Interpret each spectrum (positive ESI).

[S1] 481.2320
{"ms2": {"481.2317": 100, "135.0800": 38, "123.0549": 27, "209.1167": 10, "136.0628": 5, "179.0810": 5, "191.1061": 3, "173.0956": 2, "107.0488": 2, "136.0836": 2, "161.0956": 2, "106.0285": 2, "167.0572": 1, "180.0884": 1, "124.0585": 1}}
The ion is C27H33N2O6+. Estimated probability 0.94. Observed at 3.8 min.
Peak formulas, by exact mass: 481.2317 precursor; 209.1167 C12H17O3+; 191.1061 C12H15O2+; 179.0810 C9H11N2O2+; 173.0956 C12H13O+; 161.0956 C11H13O+; 136.0628 C7H8N2O+•; 135.0800 C9H11O+; 123.0549 C6H7N2O+; 107.0488 C7H7O+

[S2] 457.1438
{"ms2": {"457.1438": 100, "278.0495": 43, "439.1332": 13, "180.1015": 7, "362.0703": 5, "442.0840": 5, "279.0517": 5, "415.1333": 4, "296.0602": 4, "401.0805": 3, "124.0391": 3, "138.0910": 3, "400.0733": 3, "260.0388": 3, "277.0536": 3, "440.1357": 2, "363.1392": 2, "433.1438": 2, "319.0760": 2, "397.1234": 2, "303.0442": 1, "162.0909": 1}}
Level 4: C19H24N2O11 | [M+H]+. Observed at 4.0 min.
Peak formulas, by exact mass: 457.1438 precursor; 439.1332 C19H23N2O10+; 415.1333 C17H23N2O10+; 401.0805 C15H17N2O11+; 397.1234 C17H21N2O9+; 362.0703 C13H16NO11+; 319.0760 C11H15N2O9+; 296.0602 C9H14NO10+; 278.0495 C9H12NO9+; 260.0388 C9H10NO8+; 180.1015 C10H14NO2+; 138.0910 C8H12NO+; 124.0391 C6H6NO2+

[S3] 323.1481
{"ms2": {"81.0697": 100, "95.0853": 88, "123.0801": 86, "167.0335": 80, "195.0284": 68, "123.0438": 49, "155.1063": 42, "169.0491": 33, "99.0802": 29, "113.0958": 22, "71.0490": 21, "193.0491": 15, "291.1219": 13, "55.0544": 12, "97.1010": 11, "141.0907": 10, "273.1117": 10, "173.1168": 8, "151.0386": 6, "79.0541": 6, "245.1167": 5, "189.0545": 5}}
The ion is C17H23O6+. Estimated probability 1.00. Observed at 4.2 min.
Peak formulas, by exact mass: 291.1219 C16H19O5+; 273.1117 C16H17O4+; 245.1167 C15H17O3+; 195.0284 C9H7O5+; 193.0491 C10H9O4+; 189.0545 C11H9O3+; 173.1168 C9H17O3+; 169.0491 C8H9O4+; 167.0335 C8H7O4+; 155.1063 C9H15O2+; 151.0386 C8H7O3+; 141.0907 C8H13O2+; 123.0801 C8H11O+; 123.0438 C7H7O2+; 113.0958 C7H13O+; 99.0802 C6H11O+; 97.1010 C7H13+; 95.0853 C7H11+; 81.0697 C6H9+; 79.0541 C6H7+; 71.0490 C4H7O+; 55.0544 C4H7+

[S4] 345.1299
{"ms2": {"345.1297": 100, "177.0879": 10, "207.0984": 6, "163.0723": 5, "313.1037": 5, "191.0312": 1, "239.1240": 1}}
Ion C17H22NaO6+, likely [M+Na]+ of C17H22O6; structure open. Estimated probability 0.93. Observed at 4.2 min.
Peak formulas, by exact mass: 345.1297 precursor; 313.1037 C16H18NaO5+; 207.0984 C10H16NaO3+; 191.0312 C8H8NaO4+; 177.0879 C9H14NaO2+; 163.0723 C8H12NaO2+

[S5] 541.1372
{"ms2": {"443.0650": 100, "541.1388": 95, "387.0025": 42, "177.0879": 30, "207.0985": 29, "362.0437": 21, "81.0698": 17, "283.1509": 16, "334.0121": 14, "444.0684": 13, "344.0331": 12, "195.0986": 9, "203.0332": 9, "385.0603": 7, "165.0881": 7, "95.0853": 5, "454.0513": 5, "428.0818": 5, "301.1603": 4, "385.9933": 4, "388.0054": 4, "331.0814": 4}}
Precursor ion composition C23H19F2N8O6+; no structure assigned. Observed at 4.4 min.
Peak formulas, by exact mass: 541.1388 precursor; 177.0879 C7H9N6+; 95.0853 C7H11+; 81.0698 C6H9+

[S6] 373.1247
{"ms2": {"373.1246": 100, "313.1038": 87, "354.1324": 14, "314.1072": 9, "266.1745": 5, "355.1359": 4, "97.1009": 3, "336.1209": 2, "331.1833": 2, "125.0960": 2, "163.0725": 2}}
Ion C18H22NaO7+, likely [M+Na]+ of C18H22O7; structure open. Estimated probability 0.96. Observed at 4.5 min.
Peak formulas, by exact mass: 373.1246 precursor; 313.1038 C16H18NaO5+
Candidates for C18H22O7 [M+Na]+, with the chance of each: Alterchromanone A, CC(=O)OC(C)CCCC1CC(=O)c2c(CC(=O)O)cc(O)cc2O1 0.09; CC(=O)OC1CCCC(C)OC(=O)Cc2cc(O)cc(O)c2C(=O)C1 (in silico) 0.04; not listed 0.87

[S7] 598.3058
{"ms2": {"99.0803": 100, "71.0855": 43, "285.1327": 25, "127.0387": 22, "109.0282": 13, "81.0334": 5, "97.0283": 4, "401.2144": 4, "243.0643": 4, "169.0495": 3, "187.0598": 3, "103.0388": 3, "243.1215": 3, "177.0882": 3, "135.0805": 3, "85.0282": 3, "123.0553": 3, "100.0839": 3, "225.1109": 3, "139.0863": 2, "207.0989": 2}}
Ion C26H48NO14+, likely [M+NH4]+ of C26H44O14; structure open. Class: Saccharolipids. Estimated probability 0.98. Observed at 5.2 min.
Peak formulas, by exact mass: 285.1327 C14H21O6+; 127.0387 C6H7O3+; 109.0282 C6H5O2+; 99.0803 C6H11O+; 81.0334 C5H5O+; 71.0855 C5H11+

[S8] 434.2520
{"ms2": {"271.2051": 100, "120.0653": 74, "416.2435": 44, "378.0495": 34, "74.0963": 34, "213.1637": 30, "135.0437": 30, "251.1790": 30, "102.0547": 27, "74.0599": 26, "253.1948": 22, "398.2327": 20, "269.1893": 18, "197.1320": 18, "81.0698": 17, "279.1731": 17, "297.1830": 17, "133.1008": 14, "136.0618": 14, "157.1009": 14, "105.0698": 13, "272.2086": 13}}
Ion C24H36NO6+, likely [M+H]+ of C24H35NO6; structure open. Estimated probability 0.87. Observed at 5.3 min.
Peak formulas, by exact mass: 416.2435 C24H34NO5+; 398.2327 C24H32NO4+; 271.2051 C19H27O+; 269.1893 C19H25O+; 253.1948 C19H25+; 251.1790 C19H23+; 213.1637 C16H21+; 197.1320 C15H17+; 157.1009 C12H13+; 135.0437 C8H7O2+; 133.1008 C10H13+; 120.0653 C4H10NO3+; 105.0698 C8H9+; 102.0547 C4H8NO2+; 81.0698 C6H9+; 74.0963 C4H12N+; 74.0599 C3H8NO+

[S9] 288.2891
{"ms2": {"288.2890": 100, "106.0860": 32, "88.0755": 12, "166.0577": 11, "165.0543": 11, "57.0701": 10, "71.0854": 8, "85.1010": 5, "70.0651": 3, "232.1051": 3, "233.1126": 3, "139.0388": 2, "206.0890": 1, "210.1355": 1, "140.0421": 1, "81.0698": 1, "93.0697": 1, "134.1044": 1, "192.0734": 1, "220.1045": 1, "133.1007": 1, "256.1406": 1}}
The ion is C17H38NO2+. Estimated probability 0.98. Observed at 5.3 min.
Peak formulas, by exact mass: 288.2890 precursor; 106.0860 C4H12NO2+; 88.0755 C4H10NO+; 85.1010 C6H13+; 71.0854 C5H11+; 70.0651 C4H8N+; 57.0701 C4H9+
Candidates for C17H34O2 [M+NH4]+, with the chance of each: Methyl hexadecanoate, CCCCCCCCCCCCCCCC(=O)OC 0.30; FA 17:0, CCCCCCCCCCCCCCCCC(=O)O 0.11; not listed 0.59

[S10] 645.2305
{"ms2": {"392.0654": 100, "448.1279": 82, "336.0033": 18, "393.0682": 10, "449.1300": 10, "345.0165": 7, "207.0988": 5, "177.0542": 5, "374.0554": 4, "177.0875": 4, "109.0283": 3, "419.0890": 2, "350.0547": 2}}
No annotation. Observed at 5.4 min.

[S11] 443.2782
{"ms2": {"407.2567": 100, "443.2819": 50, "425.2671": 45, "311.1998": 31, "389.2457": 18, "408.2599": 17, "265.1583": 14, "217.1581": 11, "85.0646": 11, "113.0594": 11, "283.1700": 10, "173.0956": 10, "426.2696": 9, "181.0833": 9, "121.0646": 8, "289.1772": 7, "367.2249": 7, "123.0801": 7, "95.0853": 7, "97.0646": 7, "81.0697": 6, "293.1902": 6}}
No annotation. Observed at 5.5 min.

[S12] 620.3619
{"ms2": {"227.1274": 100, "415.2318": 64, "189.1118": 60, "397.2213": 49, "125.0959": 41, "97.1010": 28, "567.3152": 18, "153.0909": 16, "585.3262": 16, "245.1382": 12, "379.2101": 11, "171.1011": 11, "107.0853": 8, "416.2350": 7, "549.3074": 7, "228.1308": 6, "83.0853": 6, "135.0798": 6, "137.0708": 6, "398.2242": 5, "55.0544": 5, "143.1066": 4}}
Ion formula probably C30H54NO12+. Observed at 5.8 min.
Peak formulas, by exact mass: 585.3262 C30H49O11+; 567.3152 C30H47O10+; 415.2318 C21H35O8+; 397.2213 C21H33O7+; 245.1382 C12H21O5+; 227.1274 C12H19O4+; 189.1118 C9H17O4+; 171.1011 C9H15O3+; 153.0909 C9H13O2+; 135.0798 C9H11O+; 125.0959 C8H13O+; 107.0853 C8H11+; 97.1010 C7H13+; 83.0853 C6H11+; 55.0544 C4H7+

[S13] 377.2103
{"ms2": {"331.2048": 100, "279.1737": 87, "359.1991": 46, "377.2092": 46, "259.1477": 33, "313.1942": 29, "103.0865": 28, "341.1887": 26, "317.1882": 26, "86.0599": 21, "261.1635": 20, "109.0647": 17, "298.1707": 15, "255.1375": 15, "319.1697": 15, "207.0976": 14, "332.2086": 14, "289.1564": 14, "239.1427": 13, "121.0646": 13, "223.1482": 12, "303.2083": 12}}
The ion is C25H29O3+. Estimated probability 0.99. Observed at 5.9 min.
Peak formulas, by exact mass: 377.2092 precursor; 359.1991 C25H27O2+; 341.1887 C25H25O+; 331.2048 C24H27O+; 319.1697 C22H23O2+; 317.1882 C23H25O+; 313.1942 C24H25+; 298.1707 C23H22+•; 279.1737 C20H23O+; 261.1635 C20H21+; 259.1477 C20H19+; 255.1375 C17H19O2+; 239.1427 C17H19O+; 223.1482 C17H19+; 121.0646 C8H9O+; 109.0647 C7H9O+

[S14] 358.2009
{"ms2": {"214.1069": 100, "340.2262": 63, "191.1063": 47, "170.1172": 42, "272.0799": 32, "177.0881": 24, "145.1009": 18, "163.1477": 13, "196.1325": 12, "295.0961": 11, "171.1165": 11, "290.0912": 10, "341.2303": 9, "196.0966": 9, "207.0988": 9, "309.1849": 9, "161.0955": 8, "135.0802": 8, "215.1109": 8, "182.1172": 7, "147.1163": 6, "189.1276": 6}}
The ion is C21H28NO4+. Estimated probability 0.95. Observed at 6.3 min.
Peak formulas, by exact mass: 214.1069 C10H16NO4+; 196.1325 C11H18NO2+; 196.0966 C10H14NO3+; 191.1063 C12H15O2+; 189.1276 C13H17O+; 182.1172 C10H16NO2+; 171.1165 C13H15+; 170.1172 C9H16NO2+; 163.1477 C12H19+; 161.0955 C11H13O+; 147.1163 C11H15+; 145.1009 C11H13+; 135.0802 C9H11O+

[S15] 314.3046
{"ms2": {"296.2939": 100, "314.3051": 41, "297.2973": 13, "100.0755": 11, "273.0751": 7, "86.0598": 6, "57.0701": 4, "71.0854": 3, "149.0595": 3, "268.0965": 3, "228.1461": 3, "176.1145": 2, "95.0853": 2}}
Ion C19H40NO2+, likely [M+H]+ of C19H39NO2; structure open. Estimated probability 0.87. Observed at 6.5 min.
Peak formulas, by exact mass: 314.3051 precursor; 296.2939 C19H38NO+; 100.0755 C5H10NO+; 86.0598 C4H8NO+; 57.0701 C4H9+

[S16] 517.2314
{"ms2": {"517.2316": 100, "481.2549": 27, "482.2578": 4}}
Ion C27H39ClNaO6+, likely [M+Na]+ of C27H39ClO6; structure open. Estimated probability 0.97. Observed at 6.6 min.
Peak formulas, by exact mass: 517.2316 precursor; 481.2549 C27H38NaO6+

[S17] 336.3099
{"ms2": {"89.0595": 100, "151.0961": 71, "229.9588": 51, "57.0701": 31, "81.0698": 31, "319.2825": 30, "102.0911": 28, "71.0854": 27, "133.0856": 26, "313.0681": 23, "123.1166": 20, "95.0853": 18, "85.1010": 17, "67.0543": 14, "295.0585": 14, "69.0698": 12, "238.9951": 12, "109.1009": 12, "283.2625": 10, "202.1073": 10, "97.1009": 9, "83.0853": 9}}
The ion is C18H42NO4+. Estimated probability 0.93. Observed at 7.4 min.
Peak formulas, by exact mass: 319.2825 C18H39O4+; 283.2625 C18H35O2+; 151.0961 C6H15O4+; 123.1166 C9H15+; 109.1009 C8H13+; 97.1009 C7H13+; 95.0853 C7H11+; 85.1010 C6H13+; 83.0853 C6H11+; 81.0698 C6H9+; 71.0854 C5H11+; 69.0698 C5H9+; 67.0543 C5H7+; 57.0701 C4H9+

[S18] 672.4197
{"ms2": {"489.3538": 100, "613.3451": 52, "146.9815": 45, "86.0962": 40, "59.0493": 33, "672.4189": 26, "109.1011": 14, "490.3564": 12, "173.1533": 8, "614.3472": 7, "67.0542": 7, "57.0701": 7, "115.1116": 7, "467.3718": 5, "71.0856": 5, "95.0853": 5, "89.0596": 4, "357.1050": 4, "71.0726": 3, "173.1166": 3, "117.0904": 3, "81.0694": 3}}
Lipid PC 25:1;O (C33H64NO9P, [M+Na]+); chains and positions are not fixed. Estimated probability 0.92. Observed at 7.5 min.
Peak formulas, by exact mass: 672.4189 precursor; 613.3451 C30H55NaO9P+; 489.3538 C28H50NaO5+; 467.3718 C28H51O5+; 173.1533 C10H21O2+; 146.9815 C2H5NaO4P+; 115.1116 C7H15O+; 109.1011 C8H13+; 95.0853 C7H11+; 86.0962 C5H12N+; 71.0856 C5H11+; 67.0542 C5H7+; 59.0493 C3H7O+; 57.0701 C4H9+

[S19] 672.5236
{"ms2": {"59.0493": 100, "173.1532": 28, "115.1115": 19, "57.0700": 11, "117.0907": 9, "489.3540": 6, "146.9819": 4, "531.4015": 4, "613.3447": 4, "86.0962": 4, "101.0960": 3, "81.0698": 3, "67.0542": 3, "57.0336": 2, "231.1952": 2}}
Ion C34H74NO11+, likely [M+NH4]+ of C34H70O11; structure open. Estimated probability 0.97. Observed at 7.6 min.
Peak formulas, by exact mass: 173.1532 C10H21O2+; 117.0907 C6H13O2+; 115.1115 C7H15O+; 59.0493 C3H7O+; 57.0700 C4H9+
Candidates for C34H70O11 [M+NH4]+, with the chance of each: CCCCOC(C)COC(C)COC(C)COC(C)COC(C)COC(C)COC(C)COC(C)COC(C)COC(C)CO 0.20; CCCCOCC(C)OCC(C)OCC(C)OCC(C)OCC(C)OCC(C)OCC(C)OCC(C)OCC(C)OCC(C)O (in silico) 0.18; not listed 0.62

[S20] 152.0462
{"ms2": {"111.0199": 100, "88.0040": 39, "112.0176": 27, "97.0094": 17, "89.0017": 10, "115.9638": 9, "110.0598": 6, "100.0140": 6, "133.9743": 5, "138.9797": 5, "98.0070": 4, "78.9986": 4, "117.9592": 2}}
Not annotated. Observed at 8.8 min.

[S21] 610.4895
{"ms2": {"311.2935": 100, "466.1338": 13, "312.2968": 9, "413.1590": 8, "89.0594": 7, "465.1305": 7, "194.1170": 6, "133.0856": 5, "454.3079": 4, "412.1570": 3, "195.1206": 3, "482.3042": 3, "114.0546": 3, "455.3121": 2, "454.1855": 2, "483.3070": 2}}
Ion C32H68NO9+, likely [M+NH4]+ of C32H64O9; structure open. Estimated probability 0.97. Observed at 9.0 min.
Peak formulas, by exact mass: 311.2935 C20H39O2+; 194.1170 C11H16NO2+
Candidates for C32H64O9 [M+NH4]+, with the chance of each: CCCCCCCCCCCCCCCCCC(=O)OCCOCCOCCOCCOCCOCCOCCO 0.49; not listed 0.51

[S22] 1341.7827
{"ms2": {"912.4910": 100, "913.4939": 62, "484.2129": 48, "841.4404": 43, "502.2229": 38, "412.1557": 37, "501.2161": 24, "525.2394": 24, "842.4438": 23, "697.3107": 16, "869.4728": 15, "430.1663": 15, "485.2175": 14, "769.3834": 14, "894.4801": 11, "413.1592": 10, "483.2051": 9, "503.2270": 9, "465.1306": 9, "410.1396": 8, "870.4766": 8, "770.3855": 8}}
No confident match or formula. Observed at 9.5 min.

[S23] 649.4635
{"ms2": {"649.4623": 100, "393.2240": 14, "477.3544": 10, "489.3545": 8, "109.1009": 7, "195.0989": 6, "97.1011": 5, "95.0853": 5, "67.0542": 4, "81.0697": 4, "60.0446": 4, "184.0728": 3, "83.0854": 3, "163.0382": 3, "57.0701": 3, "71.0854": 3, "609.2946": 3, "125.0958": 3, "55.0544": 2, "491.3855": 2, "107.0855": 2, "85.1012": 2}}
Ion C36H66NaO8+, likely [M+Na]+ of C36H66O8; structure open. Estimated probability 0.93. Observed at 9.6 min.
Peak formulas, by exact mass: 649.4623 precursor; 491.3855 C34H51O2+; 489.3545 C28H50NaO5+; 477.3544 C27H50NaO5+; 393.2240 C20H34NaO6+; 195.0989 C9H16NaO3+; 184.0728 C9H12O4+•; 163.0382 C9H7O3+; 125.0958 C8H13O+; 109.1009 C8H13+; 107.0855 C8H11+; 97.1011 C7H13+; 95.0853 C7H11+; 85.1012 C6H13+; 83.0854 C6H11+; 81.0697 C6H9+; 71.0854 C5H11+; 67.0542 C5H7+; 57.0701 C4H9+; 55.0544 C4H7+

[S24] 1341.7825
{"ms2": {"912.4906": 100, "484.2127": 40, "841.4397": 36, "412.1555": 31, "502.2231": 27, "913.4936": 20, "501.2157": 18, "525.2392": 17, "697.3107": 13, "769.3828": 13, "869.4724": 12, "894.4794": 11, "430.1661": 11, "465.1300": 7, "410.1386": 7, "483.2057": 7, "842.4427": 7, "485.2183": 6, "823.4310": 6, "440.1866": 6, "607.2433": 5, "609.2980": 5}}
Unassigned. Observed at 9.7 min.

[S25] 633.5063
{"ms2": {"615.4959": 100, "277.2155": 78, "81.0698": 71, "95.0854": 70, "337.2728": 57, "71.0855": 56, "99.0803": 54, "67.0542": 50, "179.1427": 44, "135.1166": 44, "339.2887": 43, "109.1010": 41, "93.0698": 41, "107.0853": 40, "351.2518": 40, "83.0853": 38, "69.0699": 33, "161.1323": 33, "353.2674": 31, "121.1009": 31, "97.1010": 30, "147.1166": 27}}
The ion is C39H69O6+. Estimated probability 0.93. Observed at 10.3 min.
Peak formulas, by exact mass: 615.4959 C39H67O5+; 353.2674 C21H37O4+; 351.2518 C21H35O4+; 339.2887 C21H39O3+; 337.2728 C21H37O3+; 277.2155 C18H29O2+; 179.1427 C12H19O+; 161.1323 C12H17+; 147.1166 C11H15+; 135.1166 C10H15+; 121.1009 C9H13+; 109.1010 C8H13+; 107.0853 C8H11+; 99.0803 C6H11O+; 97.1010 C7H13+; 95.0854 C7H11+; 93.0698 C7H9+; 83.0853 C6H11+; 81.0698 C6H9+; 71.0855 C5H11+; 69.0699 C5H9+; 67.0542 C5H7+

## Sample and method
Acquired on: Q Exactive
Study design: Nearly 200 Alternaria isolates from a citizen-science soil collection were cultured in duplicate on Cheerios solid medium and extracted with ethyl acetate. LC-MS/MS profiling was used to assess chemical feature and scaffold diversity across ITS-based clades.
Run type: blank
Method: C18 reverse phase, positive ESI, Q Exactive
Data set: Chemical and Genetic Fungal Diversity
Accession: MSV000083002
